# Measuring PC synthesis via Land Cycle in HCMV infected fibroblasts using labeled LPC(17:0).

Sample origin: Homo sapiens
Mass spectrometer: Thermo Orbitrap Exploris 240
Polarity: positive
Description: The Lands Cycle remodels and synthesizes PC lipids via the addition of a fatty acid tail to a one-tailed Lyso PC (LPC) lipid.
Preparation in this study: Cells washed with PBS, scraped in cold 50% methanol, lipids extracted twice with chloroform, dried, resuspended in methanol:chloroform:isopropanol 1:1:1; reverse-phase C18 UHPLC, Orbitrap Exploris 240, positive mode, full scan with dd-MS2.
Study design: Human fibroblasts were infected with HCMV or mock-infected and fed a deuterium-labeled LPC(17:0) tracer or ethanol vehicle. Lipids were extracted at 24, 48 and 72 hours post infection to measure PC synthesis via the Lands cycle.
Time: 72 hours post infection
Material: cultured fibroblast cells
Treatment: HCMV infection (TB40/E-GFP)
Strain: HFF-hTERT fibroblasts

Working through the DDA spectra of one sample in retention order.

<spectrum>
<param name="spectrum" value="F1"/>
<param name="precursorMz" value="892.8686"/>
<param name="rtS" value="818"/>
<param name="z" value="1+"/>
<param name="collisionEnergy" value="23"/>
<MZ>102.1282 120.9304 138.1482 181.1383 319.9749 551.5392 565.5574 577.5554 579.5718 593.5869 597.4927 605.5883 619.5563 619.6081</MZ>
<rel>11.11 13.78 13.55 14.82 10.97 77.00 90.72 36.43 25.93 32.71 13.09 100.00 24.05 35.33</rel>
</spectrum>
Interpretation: Tentative composition C57H114NO5+.
Peak assignments: 551.5392 = C36H71O3+; 577.5554 = C38H73O3+; 579.5718 = C38H75O3+; 593.5869 = C39H77O3+; 605.5883 = C40H77O3+

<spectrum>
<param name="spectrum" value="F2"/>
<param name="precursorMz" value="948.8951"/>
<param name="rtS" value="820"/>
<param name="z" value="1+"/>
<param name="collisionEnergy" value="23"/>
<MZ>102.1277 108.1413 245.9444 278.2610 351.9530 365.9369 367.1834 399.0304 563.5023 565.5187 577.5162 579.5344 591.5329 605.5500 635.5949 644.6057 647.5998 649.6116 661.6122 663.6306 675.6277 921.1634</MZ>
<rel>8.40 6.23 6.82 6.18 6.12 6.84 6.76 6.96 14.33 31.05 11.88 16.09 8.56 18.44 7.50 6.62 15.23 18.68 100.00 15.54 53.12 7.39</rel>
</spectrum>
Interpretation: triacylglycerol; TG 57:1; C60H114O6; [M+NH4]+.
Peak assignments: 102.1277 = C6H16N+; 563.5023 = C36H67O4+; 565.5187 = C36H69O4+; 579.5344 = C37H71O4+; 591.5329 = C38H71O4+; 605.5500 = C39H73O4+; 649.6116 = C42H81O4+; 661.6122 = C43H81O4+; 675.6277 = C44H83O4+

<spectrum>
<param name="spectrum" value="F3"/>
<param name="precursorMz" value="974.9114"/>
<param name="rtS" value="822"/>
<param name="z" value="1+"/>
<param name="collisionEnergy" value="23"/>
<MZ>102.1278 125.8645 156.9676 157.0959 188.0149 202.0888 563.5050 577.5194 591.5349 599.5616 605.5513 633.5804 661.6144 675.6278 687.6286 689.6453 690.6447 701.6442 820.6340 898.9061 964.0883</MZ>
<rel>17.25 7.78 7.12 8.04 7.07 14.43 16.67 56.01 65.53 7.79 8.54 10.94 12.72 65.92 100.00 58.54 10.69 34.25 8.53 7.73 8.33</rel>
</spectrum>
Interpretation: Ion formula C62H120NO6+; adduct and structure open. Likely class: Glycerolipids.
Peak assignments: 577.5194 = C37H69O4+; 591.5349 = C38H71O4+; 599.5616 = C37H75O5+; 605.5513 = C39H73O4+; 633.5804 = C41H77O4+; 661.6144 = C43H81O4+; 675.6278 = C44H83O4+; 687.6286 = C45H83O4+; 689.6453 = C45H85O4+; 701.6442 = C46H85O4+

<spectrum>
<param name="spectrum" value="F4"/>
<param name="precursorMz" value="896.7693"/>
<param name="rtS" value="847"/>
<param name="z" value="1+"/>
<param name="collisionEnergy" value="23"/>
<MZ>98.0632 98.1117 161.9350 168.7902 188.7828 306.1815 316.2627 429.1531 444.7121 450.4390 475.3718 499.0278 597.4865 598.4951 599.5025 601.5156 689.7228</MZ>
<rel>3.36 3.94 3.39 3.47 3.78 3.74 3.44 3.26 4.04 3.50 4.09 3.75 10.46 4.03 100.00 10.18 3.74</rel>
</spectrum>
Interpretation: Ion formula C55H103NNaO6+; adduct and structure open. This ion alone may not settle the call.
Peak assignments: 597.4865 = C37H66NaO4+; 601.5156 = C37H70NaO4+

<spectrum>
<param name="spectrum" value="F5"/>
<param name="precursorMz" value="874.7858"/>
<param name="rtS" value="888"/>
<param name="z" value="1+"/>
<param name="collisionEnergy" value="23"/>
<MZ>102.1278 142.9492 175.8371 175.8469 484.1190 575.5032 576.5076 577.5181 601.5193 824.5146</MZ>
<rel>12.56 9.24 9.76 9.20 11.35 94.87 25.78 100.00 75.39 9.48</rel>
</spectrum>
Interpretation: Ion formula C55H104NO6+; adduct and structure open. Likely class: Glycerolipids.
Peak assignments: 575.5032 = C37H67O4+; 577.5181 = C37H69O4+; 601.5193 = C39H69O4+

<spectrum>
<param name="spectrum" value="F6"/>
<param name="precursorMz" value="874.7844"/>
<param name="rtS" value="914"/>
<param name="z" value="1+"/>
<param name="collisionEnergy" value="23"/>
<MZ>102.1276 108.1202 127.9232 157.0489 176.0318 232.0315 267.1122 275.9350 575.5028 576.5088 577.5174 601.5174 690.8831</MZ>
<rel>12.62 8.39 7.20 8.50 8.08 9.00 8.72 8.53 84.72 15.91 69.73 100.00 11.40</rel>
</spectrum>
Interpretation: Ion formula C55H104NO6+; adduct and structure open. Likely class: Glycerolipids.
Peak assignments: 157.0489 = C7H9O4+; 575.5028 = C37H67O4+; 577.5174 = C37H69O4+; 601.5174 = C39H69O4+

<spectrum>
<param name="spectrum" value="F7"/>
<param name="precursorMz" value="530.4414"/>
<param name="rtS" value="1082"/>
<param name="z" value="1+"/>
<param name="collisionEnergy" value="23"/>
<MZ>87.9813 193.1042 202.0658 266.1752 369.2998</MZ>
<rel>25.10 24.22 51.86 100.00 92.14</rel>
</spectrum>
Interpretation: Ion formula C30H60NO6+; adduct and structure open.
Peak assignments: 266.1752 = C15H24NO3+; 369.2998 = C22H41O4+ loss of C8H19NO2

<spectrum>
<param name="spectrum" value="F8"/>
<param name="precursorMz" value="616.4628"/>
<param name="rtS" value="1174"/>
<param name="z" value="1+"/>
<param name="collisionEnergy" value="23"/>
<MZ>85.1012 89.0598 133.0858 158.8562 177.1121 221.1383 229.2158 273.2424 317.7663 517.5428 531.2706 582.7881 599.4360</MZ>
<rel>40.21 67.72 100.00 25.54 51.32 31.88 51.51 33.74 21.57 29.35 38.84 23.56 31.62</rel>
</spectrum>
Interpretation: Likely formula C30H62O11 ([M+NH4]+, ion C30H66NO11+). Likely class: Organooxygen compounds.
Chance of each structure for C30H62O11 [M+NH4]+: CCCCCCCCCCOCCOCCOCCOCCOCCOCCOCCOCCOCCOCCO: 51%; other: 49%
Peak assignments: 85.1012 = C6H13+; 89.0598 = C4H9O2+; 133.0858 = C6H13O3+; 177.1121 = C8H17O4+; 221.1383 = C10H21O5+; 229.2158 = C14H29O2+; 273.2424 = C16H33O3+; 599.4360 = C30H63O11+ loss of NH3
